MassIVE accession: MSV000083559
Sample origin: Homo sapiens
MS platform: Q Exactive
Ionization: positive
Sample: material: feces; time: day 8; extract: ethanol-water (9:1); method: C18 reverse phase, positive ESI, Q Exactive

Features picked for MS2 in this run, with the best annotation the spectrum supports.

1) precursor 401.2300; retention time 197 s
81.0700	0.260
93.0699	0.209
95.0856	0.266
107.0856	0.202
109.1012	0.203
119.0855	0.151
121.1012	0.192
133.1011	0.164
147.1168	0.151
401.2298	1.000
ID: Likely formula C22H34O5 ([M+Na]+, ion C22H34NaO5+).
Peaks:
- 81.0700 C6H9+
- 93.0699 C7H9+
- 95.0856 C7H11+
- 107.0856 C8H11+
- 109.1012 C8H13+
- 119.0855 C9H11+
- 121.1012 C9H13+
- 133.1011 C10H13+
- 147.1168 C11H15+
- 401.2298 precursor

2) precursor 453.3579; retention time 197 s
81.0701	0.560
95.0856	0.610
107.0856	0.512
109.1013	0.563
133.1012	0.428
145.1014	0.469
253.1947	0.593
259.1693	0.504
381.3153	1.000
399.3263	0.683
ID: Likely formula C27H48O5 ([M+H]+, ion C27H49O5+). Likely class: Steroids and steroid derivatives.
Peaks:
- 81.0701 C6H9+
- 95.0856 C7H11+
- 107.0856 C8H11+
- 109.1013 C8H13+
- 133.1012 C10H13+
- 145.1014 C11H13+
- 381.3153 C27H41O+ loss of H8O4
- 399.3263 C27H43O2+ loss of 3 H2O

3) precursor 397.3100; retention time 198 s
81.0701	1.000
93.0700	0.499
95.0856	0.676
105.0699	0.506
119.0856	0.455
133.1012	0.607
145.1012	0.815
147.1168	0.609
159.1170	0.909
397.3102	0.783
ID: The ion is C27H41O2+.
Peaks:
- 81.0701 C6H9+
- 93.0700 C7H9+
- 95.0856 C7H11+
- 105.0699 C8H9+
- 119.0856 C9H11+
- 133.1012 C10H13+
- 145.1012 C11H13+
- 147.1168 C11H15+
- 159.1170 C12H15+
- 397.3102 precursor
